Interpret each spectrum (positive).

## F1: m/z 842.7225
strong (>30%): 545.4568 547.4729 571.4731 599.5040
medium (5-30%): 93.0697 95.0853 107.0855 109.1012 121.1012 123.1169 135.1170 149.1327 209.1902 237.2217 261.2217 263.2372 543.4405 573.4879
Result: [M+NH4]+ of TG 50:5, C53H92O6 (rule-based lipid annotation). Observed at 26.3 min.
Peaks:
- 93.0697 = C7H9+
- 95.0853 = C7H11+
- 107.0855 = C8H11+
- 109.1012 = C8H13+
- 121.1012 = C9H13+
- 123.1169 = C9H15+
- 135.1170 = C10H15+
- 149.1327 = C11H17+
- 209.1902 = C14H25O+
- 237.2217 = C16H29O+
- 261.2217 = C18H29O+
- 263.2372 = C18H31O+
- 543.4405 = C35H59O4+
- 545.4568 = C35H61O4+
- 547.4729 = C35H63O4+
- 571.4731 = C37H63O4+
- 573.4879 = C37H65O4+
- 599.5040 = C39H67O4+

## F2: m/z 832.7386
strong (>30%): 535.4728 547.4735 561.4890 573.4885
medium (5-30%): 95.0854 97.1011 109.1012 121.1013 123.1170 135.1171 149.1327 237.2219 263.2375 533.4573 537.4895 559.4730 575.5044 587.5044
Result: Lipid: TG 49:3 (C52H94O6, [M+NH4]+). Observed at 27.0 min.
Peaks:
- 95.0854 = C7H11+
- 97.1011 = C7H13+
- 109.1012 = C8H13+
- 121.1013 = C9H13+
- 123.1170 = C9H15+
- 135.1171 = C10H15+
- 149.1327 = C11H17+
- 237.2219 = C16H29O+
- 263.2375 = C18H31O+
- 533.4573 = C34H61O4+
- 535.4728 = C34H63O4+
- 537.4895 = C34H65O4+
- 547.4735 = C35H63O4+
- 559.4730 = C36H63O4+
- 561.4890 = C36H65O4+
- 573.4885 = C37H65O4+
- 575.5044 = C37H67O4+
- 587.5044 = C38H67O4+

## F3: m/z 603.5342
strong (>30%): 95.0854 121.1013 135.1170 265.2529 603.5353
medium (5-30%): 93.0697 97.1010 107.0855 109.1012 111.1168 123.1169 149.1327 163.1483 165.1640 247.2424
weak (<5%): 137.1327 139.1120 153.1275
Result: Composition C39H71O4+; not identified further. Likely class: Glycerolipids. Observed at 28.2 min.
Peaks:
- 93.0697 = C7H9+
- 95.0854 = C7H11+
- 97.1010 = C7H13+
- 107.0855 = C8H11+
- 109.1012 = C8H13+
- 111.1168 = C8H15+
- 121.1013 = C9H13+
- 123.1169 = C9H15+
- 135.1170 = C10H15+
- 137.1327 = C10H17+
- 139.1120 = C9H15O+
- 149.1327 = C11H17+
- 153.1275 = C10H17O+
- 163.1483 = C12H19+
- 165.1640 = C12H21+
- 247.2424 = C18H31+
- 265.2529 = C18H33O+
- 603.5353 = C39H71O4+ precursor

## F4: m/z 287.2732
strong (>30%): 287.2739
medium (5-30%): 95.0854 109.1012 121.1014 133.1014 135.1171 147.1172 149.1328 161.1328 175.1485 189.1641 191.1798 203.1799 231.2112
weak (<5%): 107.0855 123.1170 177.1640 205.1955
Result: Composition C21H35+; not identified further. Observed at 28.6 min.
Peaks:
- 95.0854 = C7H11+
- 107.0855 = C8H11+
- 109.1012 = C8H13+
- 121.1014 = C9H13+
- 123.1170 = C9H15+
- 133.1014 = C10H13+
- 135.1171 = C10H15+
- 147.1172 = C11H15+
- 149.1328 = C11H17+
- 161.1328 = C12H17+
- 175.1485 = C13H19+
- 177.1640 = C13H21+
- 189.1641 = C14H21+
- 191.1798 = C14H23+
- 203.1799 = C15H23+
- 205.1955 = C15H25+
- 231.2112 = C17H27+
- 287.2739 = C21H35+ precursor

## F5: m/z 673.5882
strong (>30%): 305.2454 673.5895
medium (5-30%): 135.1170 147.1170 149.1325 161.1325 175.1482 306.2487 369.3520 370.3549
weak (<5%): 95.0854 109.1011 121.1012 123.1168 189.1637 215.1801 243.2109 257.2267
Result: Likely formula C45H78O2 ([M+Na]+, ion C45H78NaO2+). Observed at 29.4 min.
Peaks:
- 95.0854 = C7H11+
- 109.1011 = C8H13+
- 135.1170 = C10H15+
- 147.1170 = C11H15+
- 149.1325 = C11H17+
- 161.1325 = C12H17+
- 175.1482 = C13H19+
- 305.2454 = C18H34NaO2+
- 369.3520 = C27H45+
- 673.5895 = C45H78NaO2+ precursor

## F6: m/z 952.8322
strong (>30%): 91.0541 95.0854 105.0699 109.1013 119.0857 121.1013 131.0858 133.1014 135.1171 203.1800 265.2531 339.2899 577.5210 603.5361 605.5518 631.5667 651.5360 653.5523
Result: Lipid: TG 58:6 (C61H106O6, [M+NH4]+). Only the total of carbons and double bonds is known. Observed at 28.1 min.
Peaks:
- 91.0541 = C7H7+
- 95.0854 = C7H11+
- 105.0699 = C8H9+
- 109.1013 = C8H13+
- 119.0857 = C9H11+
- 121.1013 = C9H13+
- 131.0858 = C10H11+
- 133.1014 = C10H13+
- 135.1171 = C10H15+
- 203.1800 = C15H23+
- 265.2531 = C18H33O+
- 339.2899 = C21H39O3+
- 577.5210 = C37H69O4+
- 603.5361 = C39H71O4+
- 605.5518 = C39H73O4+
- 631.5667 = C41H75O4+
- 651.5360 = C43H71O4+
- 653.5523 = C43H73O4+

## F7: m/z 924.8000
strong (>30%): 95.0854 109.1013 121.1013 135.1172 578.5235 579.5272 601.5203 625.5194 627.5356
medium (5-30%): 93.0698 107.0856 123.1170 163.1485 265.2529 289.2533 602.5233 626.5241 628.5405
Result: Level 3: TG 56:6 | C59H102O6 | [M+NH4]+. Only the total of carbons and double bonds is known. Observed at 27.4 min.
Peaks:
- 93.0698 = C7H9+
- 95.0854 = C7H11+
- 107.0856 = C8H11+
- 109.1013 = C8H13+
- 121.1013 = C9H13+
- 123.1170 = C9H15+
- 135.1172 = C10H15+
- 163.1485 = C12H19+
- 265.2529 = C18H33O+
- 289.2533 = C20H33O+
- 601.5203 = C39H69O4+
- 625.5194 = C41H69O4+
- 627.5356 = C41H71O4+

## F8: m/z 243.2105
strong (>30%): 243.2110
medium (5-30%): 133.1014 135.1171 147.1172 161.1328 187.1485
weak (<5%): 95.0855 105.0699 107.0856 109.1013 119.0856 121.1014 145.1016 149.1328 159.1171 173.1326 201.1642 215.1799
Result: Composition C18H27+; not identified further. Observed at 29.3 min.
Peaks:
- 95.0855 = C7H11+
- 105.0699 = C8H9+
- 107.0856 = C8H11+
- 109.1013 = C8H13+
- 119.0856 = C9H11+
- 121.1014 = C9H13+
- 133.1014 = C10H13+
- 135.1171 = C10H15+
- 145.1016 = C11H13+
- 147.1172 = C11H15+
- 149.1328 = C11H17+
- 159.1171 = C12H15+
- 161.1328 = C12H17+
- 173.1326 = C13H17+
- 187.1485 = C14H19+
- 201.1642 = C15H21+
- 215.1799 = C16H23+
- 243.2110 = C18H27+ precursor

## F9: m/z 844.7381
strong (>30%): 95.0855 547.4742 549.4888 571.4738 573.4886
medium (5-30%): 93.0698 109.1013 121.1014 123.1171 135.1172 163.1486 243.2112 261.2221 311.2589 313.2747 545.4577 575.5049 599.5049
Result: triacylglycerol; TG 50:4; C53H94O6; [M+NH4]+. Only the total of carbons and double bonds is known. Observed at 27.0 min.
Peaks:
- 93.0698 = C7H9+
- 95.0855 = C7H11+
- 109.1013 = C8H13+
- 121.1014 = C9H13+
- 123.1171 = C9H15+
- 135.1172 = C10H15+
- 163.1486 = C12H19+
- 243.2112 = C18H27+
- 261.2221 = C18H29O+
- 311.2589 = C19H35O3+
- 313.2747 = C19H37O3+
- 545.4577 = C35H61O4+
- 547.4742 = C35H63O4+
- 549.4888 = C35H65O4+
- 571.4738 = C37H63O4+
- 573.4886 = C37H65O4+
- 575.5049 = C37H67O4+
- 599.5049 = C39H67O4+

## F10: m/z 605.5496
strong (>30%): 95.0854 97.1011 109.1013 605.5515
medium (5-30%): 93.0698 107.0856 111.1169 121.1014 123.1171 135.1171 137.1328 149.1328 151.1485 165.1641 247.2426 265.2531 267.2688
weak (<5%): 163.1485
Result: Composition C39H73O4+; not identified further. Observed at 28.8 min.
Peaks:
- 93.0698 = C7H9+
- 95.0854 = C7H11+
- 97.1011 = C7H13+
- 107.0856 = C8H11+
- 109.1013 = C8H13+
- 111.1169 = C8H15+
- 121.1014 = C9H13+
- 123.1171 = C9H15+
- 135.1171 = C10H15+
- 137.1328 = C10H17+
- 149.1328 = C11H17+
- 151.1485 = C11H19+
- 163.1485 = C12H19+
- 165.1641 = C12H21+
- 247.2426 = C18H31+
- 265.2531 = C18H33O+
- 267.2688 = C18H35O+
- 605.5515 = C39H73O4+ precursor

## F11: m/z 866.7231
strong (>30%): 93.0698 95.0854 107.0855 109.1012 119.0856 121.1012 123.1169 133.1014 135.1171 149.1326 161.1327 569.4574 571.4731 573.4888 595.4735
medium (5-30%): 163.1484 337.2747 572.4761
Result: Level 3: TG 52:7 | C55H92O6 | [M+NH4]+. Observed at 26.0 min.
Peaks:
- 93.0698 = C7H9+
- 95.0854 = C7H11+
- 107.0855 = C8H11+
- 109.1012 = C8H13+
- 119.0856 = C9H11+
- 121.1012 = C9H13+
- 123.1169 = C9H15+
- 133.1014 = C10H13+
- 135.1171 = C10H15+
- 149.1326 = C11H17+
- 161.1327 = C12H17+
- 163.1484 = C12H19+
- 337.2747 = C21H37O3+
- 569.4574 = C37H61O4+
- 571.4731 = C37H63O4+
- 573.4888 = C37H65O4+
- 595.4735 = C39H63O4+

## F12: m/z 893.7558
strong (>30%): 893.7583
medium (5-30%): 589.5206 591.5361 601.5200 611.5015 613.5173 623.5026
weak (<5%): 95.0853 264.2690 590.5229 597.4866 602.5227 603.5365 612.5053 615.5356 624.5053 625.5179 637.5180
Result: Likely formula C56H102O6 ([M+Na]+, ion C56H102NaO6+). Observed at 28.1 min.
Peaks:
- 95.0853 = C7H11+
- 589.5206 = C38H69O4+
- 591.5361 = C38H71O4+
- 603.5365 = C39H71O4+
- 623.5026 = C39H68NaO4+
- 637.5180 = C40H70NaO4+
- 893.7583 = C56H102NaO6+ precursor

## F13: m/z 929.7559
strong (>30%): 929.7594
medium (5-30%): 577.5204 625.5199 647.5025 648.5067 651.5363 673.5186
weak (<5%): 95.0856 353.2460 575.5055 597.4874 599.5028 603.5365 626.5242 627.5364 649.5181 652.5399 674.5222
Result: Likely formula C59H102O6 ([M+Na]+, ion C59H102NaO6+). Likely class: Glycerolipids. Observed at 27.6 min.
Peaks:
- 95.0856 = C7H11+
- 575.5055 = C37H67O4+
- 577.5204 = C37H69O4+
- 603.5365 = C39H71O4+
- 627.5364 = C41H71O4+
- 651.5363 = C43H71O4+
- 673.5186 = C43H70NaO4+
- 929.7594 = C59H102NaO6+ precursor

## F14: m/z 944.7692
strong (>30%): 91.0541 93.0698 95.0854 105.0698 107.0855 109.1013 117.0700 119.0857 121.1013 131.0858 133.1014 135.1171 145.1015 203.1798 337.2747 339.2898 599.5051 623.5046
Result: triacylglycerol; TG 58:10; C61H98O6; [M+NH4]+. Observed at 26.7 min.
Peaks:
- 91.0541 = C7H7+
- 93.0698 = C7H9+
- 95.0854 = C7H11+
- 105.0698 = C8H9+
- 107.0855 = C8H11+
- 109.1013 = C8H13+
- 117.0700 = C9H9+
- 119.0857 = C9H11+
- 121.1013 = C9H13+
- 131.0858 = C10H11+
- 133.1014 = C10H13+
- 135.1171 = C10H15+
- 145.1015 = C11H13+
- 203.1798 = C15H23+
- 337.2747 = C21H37O3+
- 339.2898 = C21H39O3+
- 599.5051 = C39H67O4+
- 623.5046 = C41H67O4+

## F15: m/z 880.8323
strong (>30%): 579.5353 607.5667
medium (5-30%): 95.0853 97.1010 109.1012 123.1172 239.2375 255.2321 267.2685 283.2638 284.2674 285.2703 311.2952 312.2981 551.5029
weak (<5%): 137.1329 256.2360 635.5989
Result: triacylglycerol; TG 52:0; C55H106O6; [M+NH4]+. Only the total of carbons and double bonds is known. Observed at 29.6 min.
Peaks:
- 95.0853 = C7H11+
- 97.1010 = C7H13+
- 109.1012 = C8H13+
- 123.1172 = C9H15+
- 239.2375 = C16H31O+
- 255.2321 = C16H31O2+
- 267.2685 = C18H35O+
- 283.2638 = C18H35O2+
- 311.2952 = C20H39O2+
- 551.5029 = C35H67O4+
- 579.5353 = C37H71O4+
- 607.5667 = C39H75O4+

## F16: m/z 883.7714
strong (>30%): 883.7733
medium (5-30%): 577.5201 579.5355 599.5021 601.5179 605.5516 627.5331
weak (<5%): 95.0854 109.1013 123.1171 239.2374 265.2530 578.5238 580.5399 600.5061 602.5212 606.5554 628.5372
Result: Likely formula C55H104O6 ([M+Na]+, ion C55H104NaO6+). Observed at 28.9 min.
Peaks:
- 95.0854 = C7H11+
- 109.1013 = C8H13+
- 123.1171 = C9H15+
- 239.2374 = C16H31O+
- 265.2530 = C18H33O+
- 577.5201 = C37H69O4+
- 599.5021 = C37H68NaO4+
- 605.5516 = C39H73O4+
- 627.5331 = C39H72NaO4+
- 883.7733 = C55H104NaO6+ precursor

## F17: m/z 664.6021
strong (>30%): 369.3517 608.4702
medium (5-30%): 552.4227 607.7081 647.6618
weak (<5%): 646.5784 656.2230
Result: Lipid: CE 18:3 (C45H74O2, [M+NH4]+). Observed at 28.1 min.
Peaks:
- 369.3517 = C27H45+

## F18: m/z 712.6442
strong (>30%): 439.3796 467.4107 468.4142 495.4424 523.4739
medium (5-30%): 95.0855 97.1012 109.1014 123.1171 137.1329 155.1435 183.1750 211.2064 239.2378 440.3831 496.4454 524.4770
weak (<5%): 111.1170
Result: triacylglycerol; TG 40:0; C43H82O6; [M+NH4]+. Observed at 26.0 min.
Peaks:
- 95.0855 = C7H11+
- 97.1012 = C7H13+
- 109.1014 = C8H13+
- 123.1171 = C9H15+
- 137.1329 = C10H17+
- 155.1435 = C10H19O+
- 183.1750 = C12H23O+
- 211.2064 = C14H27O+
- 239.2378 = C16H31O+
- 439.3796 = C27H51O4+
- 467.4107 = C29H55O4+
- 495.4424 = C31H59O4+
- 523.4739 = C33H63O4+

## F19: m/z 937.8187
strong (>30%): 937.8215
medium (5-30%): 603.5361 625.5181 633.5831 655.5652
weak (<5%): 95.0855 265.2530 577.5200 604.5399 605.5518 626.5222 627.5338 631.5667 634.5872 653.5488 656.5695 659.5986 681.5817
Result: Likely formula C59H110O6 ([M+Na]+, ion C59H110NaO6+). Likely class: Glycerolipids. Observed at 29.5 min.
Peaks:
- 95.0855 = C7H11+
- 265.2530 = C18H33O+
- 603.5361 = C39H71O4+
- 605.5518 = C39H73O4+
- 625.5181 = C39H70NaO4+
- 633.5831 = C41H77O4+
- 653.5488 = C41H74NaO4+
- 681.5817 = C43H78NaO4+
- 937.8215 = C59H110NaO6+ precursor

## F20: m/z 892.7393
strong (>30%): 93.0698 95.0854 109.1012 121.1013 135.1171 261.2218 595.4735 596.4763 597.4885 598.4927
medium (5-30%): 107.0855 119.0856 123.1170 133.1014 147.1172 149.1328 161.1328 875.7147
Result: Level 3: TG 54:8 | C57H94O6 | [M+NH4]+. Observed at 26.0 min.
Peaks:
- 93.0698 = C7H9+
- 95.0854 = C7H11+
- 107.0855 = C8H11+
- 109.1012 = C8H13+
- 119.0856 = C9H11+
- 121.1013 = C9H13+
- 123.1170 = C9H15+
- 133.1014 = C10H13+
- 135.1171 = C10H15+
- 147.1172 = C11H15+
- 149.1328 = C11H17+
- 161.1328 = C12H17+
- 261.2218 = C18H29O+
- 595.4735 = C39H63O4+
- 597.4885 = C39H65O4+
- 875.7147 = C57H95O6+

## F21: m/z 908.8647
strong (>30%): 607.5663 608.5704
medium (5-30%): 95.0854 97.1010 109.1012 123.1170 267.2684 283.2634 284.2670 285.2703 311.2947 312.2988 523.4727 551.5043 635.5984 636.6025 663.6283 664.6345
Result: triacylglycerol; TG 54:0; C57H110O6; [M+NH4]+. Only the total of carbons and double bonds is known. Observed at 30.4 min.
Peaks:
- 95.0854 = C7H11+
- 97.1010 = C7H13+
- 109.1012 = C8H13+
- 123.1170 = C9H15+
- 267.2684 = C18H35O+
- 283.2634 = C18H35O2+
- 311.2947 = C20H39O2+
- 523.4727 = C33H63O4+
- 551.5043 = C35H67O4+
- 607.5663 = C39H75O4+
- 635.5984 = C41H79O4+
- 663.6283 = C43H83O4+

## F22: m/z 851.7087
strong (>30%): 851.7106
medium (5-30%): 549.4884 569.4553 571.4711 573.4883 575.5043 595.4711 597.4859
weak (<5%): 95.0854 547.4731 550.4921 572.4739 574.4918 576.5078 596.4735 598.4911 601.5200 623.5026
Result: Likely formula C53H96O6 ([M+Na]+, ion C53H96NaO6+). Observed at 27.3 min.
Peaks:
- 95.0854 = C7H11+
- 547.4731 = C35H63O4+
- 595.4711 = C37H64NaO4+
- 623.5026 = C39H68NaO4+
- 851.7106 = C53H96NaO6+ precursor

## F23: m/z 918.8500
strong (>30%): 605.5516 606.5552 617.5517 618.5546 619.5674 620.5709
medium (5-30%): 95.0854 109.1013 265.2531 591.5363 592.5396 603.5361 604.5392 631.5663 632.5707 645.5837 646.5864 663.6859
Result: Lipid: TG 55:2 (C58H108O6, [M+NH4]+). Sum composition; the individual chains are not resolved. Observed at 29.1 min.
Peaks:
- 95.0854 = C7H11+
- 109.1013 = C8H13+
- 265.2531 = C18H33O+
- 591.5363 = C38H71O4+
- 603.5361 = C39H71O4+
- 605.5516 = C39H73O4+
- 617.5517 = C40H73O4+
- 619.5674 = C40H75O4+
- 631.5663 = C41H75O4+
- 645.5837 = C42H77O4+

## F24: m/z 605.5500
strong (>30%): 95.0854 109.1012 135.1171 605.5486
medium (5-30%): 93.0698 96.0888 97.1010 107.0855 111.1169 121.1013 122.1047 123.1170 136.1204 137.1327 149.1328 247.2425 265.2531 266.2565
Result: Composition C39H73O4+; not identified further. Observed at 28.3 min.
Peaks:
- 93.0698 = C7H9+
- 95.0854 = C7H11+
- 97.1010 = C7H13+
- 107.0855 = C8H11+
- 109.1012 = C8H13+
- 111.1169 = C8H15+
- 121.1013 = C9H13+
- 123.1170 = C9H15+
- 135.1171 = C10H15+
- 137.1327 = C10H17+
- 149.1328 = C11H17+
- 247.2425 = C18H31+
- 265.2531 = C18H33O+
- 605.5486 = C39H73O4+ precursor

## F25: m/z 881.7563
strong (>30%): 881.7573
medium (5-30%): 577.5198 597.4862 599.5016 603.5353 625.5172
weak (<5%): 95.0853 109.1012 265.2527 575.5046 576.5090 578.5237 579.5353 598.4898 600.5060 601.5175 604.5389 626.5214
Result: Likely formula C55H102O6 ([M+Na]+, ion C55H102NaO6+). Observed at 28.4 min.
Peaks:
- 95.0853 = C7H11+
- 109.1012 = C8H13+
- 265.2527 = C18H33O+
- 575.5046 = C37H67O4+
- 597.4862 = C37H66NaO4+
- 625.5172 = C39H70NaO4+
- 881.7573 = C55H102NaO6+ precursor

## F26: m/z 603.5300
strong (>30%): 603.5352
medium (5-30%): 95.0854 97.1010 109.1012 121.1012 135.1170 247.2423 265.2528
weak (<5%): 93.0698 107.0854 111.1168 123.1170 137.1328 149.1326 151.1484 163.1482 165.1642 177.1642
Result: Likely formula C39H72O5 ([M+H-H2O]+, ion C39H71O4+). Likely class: Glycerolipids. Observed at 28.8 min.
Peaks:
- 93.0698 = C7H9+
- 95.0854 = C7H11+
- 97.1010 = C7H13+
- 107.0854 = C8H11+
- 109.1012 = C8H13+
- 111.1168 = C8H15+
- 121.1012 = C9H13+
- 123.1170 = C9H15+
- 135.1170 = C10H15+
- 137.1328 = C10H17+
- 149.1326 = C11H17+
- 151.1484 = C11H19+
- 163.1482 = C12H19+
- 165.1642 = C12H21+
- 177.1642 = C13H21+
- 247.2423 = C18H31+
- 265.2528 = C18H33O+
- 603.5352 = C39H71O4+ precursor

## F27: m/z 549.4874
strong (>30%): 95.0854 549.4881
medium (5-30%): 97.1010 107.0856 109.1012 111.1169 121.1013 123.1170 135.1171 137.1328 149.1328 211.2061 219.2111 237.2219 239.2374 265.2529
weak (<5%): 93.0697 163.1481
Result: Composition C35H65O4+; not identified further. Observed at 27.3 min.
Peaks:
- 93.0697 = C7H9+
- 95.0854 = C7H11+
- 97.1010 = C7H13+
- 107.0856 = C8H11+
- 109.1012 = C8H13+
- 111.1169 = C8H15+
- 121.1013 = C9H13+
- 123.1170 = C9H15+
- 135.1171 = C10H15+
- 137.1328 = C10H17+
- 149.1328 = C11H17+
- 163.1481 = C12H19+
- 211.2061 = C14H27O+
- 219.2111 = C16H27+
- 237.2219 = C16H29O+
- 239.2374 = C16H31O+
- 265.2529 = C18H33O+
- 549.4881 = C35H65O4+ precursor

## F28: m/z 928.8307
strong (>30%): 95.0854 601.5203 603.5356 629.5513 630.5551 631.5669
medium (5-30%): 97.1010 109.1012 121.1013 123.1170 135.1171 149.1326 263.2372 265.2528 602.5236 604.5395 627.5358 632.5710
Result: triacylglycerol; TG 56:4; C59H106O6; [M+NH4]+. Only the total of carbons and double bonds is known. Observed at 28.3 min.
Peaks:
- 95.0854 = C7H11+
- 97.1010 = C7H13+
- 109.1012 = C8H13+
- 121.1013 = C9H13+
- 123.1170 = C9H15+
- 135.1171 = C10H15+
- 149.1326 = C11H17+
- 263.2372 = C18H31O+
- 265.2528 = C18H33O+
- 601.5203 = C39H69O4+
- 603.5356 = C39H71O4+
- 627.5358 = C41H71O4+
- 629.5513 = C41H73O4+
- 631.5669 = C41H75O4+
- 632.5710 = C41H76O4+•

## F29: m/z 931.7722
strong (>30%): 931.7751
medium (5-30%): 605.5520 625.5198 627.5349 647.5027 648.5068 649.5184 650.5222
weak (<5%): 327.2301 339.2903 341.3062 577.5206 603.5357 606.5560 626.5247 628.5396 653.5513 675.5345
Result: Likely formula C59H104O6 ([M+Na]+, ion C59H104NaO6+). Likely class: Glycerolipids. Observed at 28.1 min.
Peaks:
- 327.2301 = C20H32NaO2+
- 339.2903 = C21H39O3+
- 341.3062 = C21H41O3+
- 577.5206 = C37H69O4+
- 605.5520 = C39H73O4+
- 647.5027 = C41H68NaO4+
- 675.5345 = C43H72NaO4+
- 931.7751 = C59H104NaO6+ precursor

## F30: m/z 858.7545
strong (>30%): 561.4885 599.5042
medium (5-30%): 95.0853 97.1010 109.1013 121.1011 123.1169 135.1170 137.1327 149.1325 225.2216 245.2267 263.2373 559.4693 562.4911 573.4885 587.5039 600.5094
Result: Level 3: TG 51:4 | C54H96O6 | [M+NH4]+. Sum composition; the individual chains are not resolved. Observed at 27.1 min.
Peaks:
- 95.0853 = C7H11+
- 97.1010 = C7H13+
- 109.1013 = C8H13+
- 121.1011 = C9H13+
- 123.1169 = C9H15+
- 135.1170 = C10H15+
- 137.1327 = C10H17+
- 149.1325 = C11H17+
- 225.2216 = C15H29O+
- 245.2267 = C18H29+
- 263.2373 = C18H31O+
- 561.4885 = C36H65O4+
- 573.4885 = C37H65O4+
- 587.5039 = C38H67O4+
- 599.5042 = C39H67O4+

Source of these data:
Acquired on: LTQ Velos ETD
Sample: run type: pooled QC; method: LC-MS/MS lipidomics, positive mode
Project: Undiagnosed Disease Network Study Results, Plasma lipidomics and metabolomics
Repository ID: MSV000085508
